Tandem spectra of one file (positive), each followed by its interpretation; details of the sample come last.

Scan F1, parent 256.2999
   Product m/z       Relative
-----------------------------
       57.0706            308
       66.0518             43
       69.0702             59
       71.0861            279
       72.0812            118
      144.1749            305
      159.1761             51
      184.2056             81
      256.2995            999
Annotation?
Ion formula C17H38N+; adduct and structure open. Likely class: Organonitrogen compounds. tR 8.4 min.
Fragment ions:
- 57.0706 C4H9+ loss of C13H29N
- 69.0702 C5H9+ loss of C12H29N
- 71.0861 C5H11+ loss of C12H27N
- 72.0812 C4H10N+ loss of C13H28
- 144.1749 C9H22N+ loss of C8H16
- 184.2056 C12H26N+ loss of C5H12
- 256.2995 C17H38N+ (precursor)

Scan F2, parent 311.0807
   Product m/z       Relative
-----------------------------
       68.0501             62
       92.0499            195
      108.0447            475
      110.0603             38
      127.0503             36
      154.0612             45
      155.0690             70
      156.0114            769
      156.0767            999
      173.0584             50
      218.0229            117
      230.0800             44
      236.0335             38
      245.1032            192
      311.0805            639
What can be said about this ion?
Putatively Sulfadimethoxine (C12H14N4O4S, [M+H]+): COc1cc(NS(=O)(=O)c2ccc(N)cc2)nc(OC)n1 The isomer Sulfadoxine (COc1ncnc(NS(=O)(=O)c2ccc(N)cc2)c1OC) fits about as well. Class: Benzene and substituted derivatives. tR 5.9 min.
Fragment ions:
- 68.0501 C4H6N+
- 92.0499 C6H6N+
- 108.0447 C6H6NO+
- 110.0603 C6H8NO+
- 127.0503 C5H7N2O2+ loss of C7H8N2O2S
- 154.0612 C6H8N3O2+ loss of C6H7NO2S
- 156.0114 C6H6NO2S+ loss of C6H9N3O2
- 156.0767 C6H10N3O2+ loss of C6H5NO2S
- 218.0229 C6H8N3O4S+ loss of C6H7N
- 245.1032 C12H13N4O2+ loss of H2O2S
- 311.0805 C12H15N4O4S+ (precursor)

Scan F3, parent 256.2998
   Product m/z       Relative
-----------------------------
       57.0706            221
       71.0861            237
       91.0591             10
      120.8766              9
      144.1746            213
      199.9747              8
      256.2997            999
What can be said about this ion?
Ion formula C17H38N+; adduct and structure open. Likely class: Organonitrogen compounds. tR 7.9 min.
Fragment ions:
- 57.0706 C4H9+ loss of C13H29N
- 71.0861 C5H11+ loss of C12H27N
- 144.1746 C9H22N+ loss of C8H16
- 256.2997 C17H38N+ (precursor)

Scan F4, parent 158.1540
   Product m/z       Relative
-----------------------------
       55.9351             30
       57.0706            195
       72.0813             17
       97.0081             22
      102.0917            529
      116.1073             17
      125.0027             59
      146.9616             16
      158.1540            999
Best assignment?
Ion C9H20NO+, likely [M+H]+ of C9H19NO; structure open. tR 7.6 min.
Fragment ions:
- 57.0706 C4H9+ loss of C5H11NO
- 102.0917 C5H12NO+ loss of C4H8
- 158.1540 C9H20NO+ (precursor)

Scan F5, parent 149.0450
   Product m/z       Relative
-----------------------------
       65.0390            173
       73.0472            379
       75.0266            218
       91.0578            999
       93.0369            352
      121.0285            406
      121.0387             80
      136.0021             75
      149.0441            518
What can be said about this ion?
No confident match or formula. tR 6.1 min.

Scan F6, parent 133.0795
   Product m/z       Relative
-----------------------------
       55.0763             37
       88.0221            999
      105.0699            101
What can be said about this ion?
Ion C5H13N2S+, likely [M+H]+ of C5H12N2S; structure open. tR 8.4 min.
Fragment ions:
- 88.0221 C3H6NS+ loss of C2H7N
Structure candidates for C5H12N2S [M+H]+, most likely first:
- 7% Tetramethylthiourea, CN(C)C(=S)N(C)C
- 7% N,N'-Diethylthiourea, CCNC(=S)NCC
- 86% not listed

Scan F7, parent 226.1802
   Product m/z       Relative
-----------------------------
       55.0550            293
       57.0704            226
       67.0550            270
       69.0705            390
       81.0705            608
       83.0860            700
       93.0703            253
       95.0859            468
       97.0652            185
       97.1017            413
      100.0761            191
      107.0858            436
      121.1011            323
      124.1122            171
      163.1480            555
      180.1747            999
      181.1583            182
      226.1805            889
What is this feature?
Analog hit: FA 13:1;O2 | [M+H-H2O]+ | delta -0.9840 | +HN -O. That gives C13H24NO2+. Reads as O replaced by NH (such as acid to amide). The scaffold is a hypothesis. tR 7.2 min.
Fragment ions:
- 55.0550 C4H7+ loss of C9H17NO2
- 57.0704 C4H9+ loss of C9H15NO2
- 67.0550 C5H7+ loss of C8H17NO2
- 69.0705 C5H9+ loss of C8H15NO2
- 81.0705 C6H9+ loss of C7H15NO2
- 83.0860 C6H11+ loss of C7H13NO2
- 93.0703 C7H9+ loss of C6H15NO2
- 95.0859 C7H11+ loss of C6H13NO2
- 97.0652 C6H9O+ loss of C7H15NO
- 97.1017 C7H13+ loss of C6H11NO2
- 100.0761 C5H10NO+ loss of C8H14O
- 107.0858 C8H11+ loss of C5H13NO2
- 121.1011 C9H13+ loss of C4H11NO2
- 124.1122 C8H14N+ loss of C5H10O2
- 163.1480 C12H19+ loss of CH5NO2
- 180.1747 C12H22N+ loss of CH2O2
- 181.1583 C12H21O+ loss of CH3NO
- 226.1805 C13H24NO2+ (precursor)

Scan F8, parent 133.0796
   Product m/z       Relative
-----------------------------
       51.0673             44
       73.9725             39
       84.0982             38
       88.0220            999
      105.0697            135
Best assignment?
Ion C5H13N2S+, likely [M+H]+ of C5H12N2S; structure open. tR 6.9 min.
Fragment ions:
- 88.0220 C3H6NS+ loss of C2H7N
Structure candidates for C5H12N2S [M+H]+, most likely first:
- 7% Tetramethylthiourea, CN(C)C(=S)N(C)C
- 7% N,N'-Diethylthiourea, CCNC(=S)NCC
- 86% not listed

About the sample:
Sample origin: Escherichia coli
Acquired on: Q Exactive HF
Preparation in this study: Cells extracted with 20% or 80% methanol; LC-MS/MS on a Q Exactive HF.
Study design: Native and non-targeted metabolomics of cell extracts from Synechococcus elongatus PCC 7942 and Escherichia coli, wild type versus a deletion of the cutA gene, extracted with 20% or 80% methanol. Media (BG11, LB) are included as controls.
Extract: 20% methanol
Genotype: cutA deletion
Project: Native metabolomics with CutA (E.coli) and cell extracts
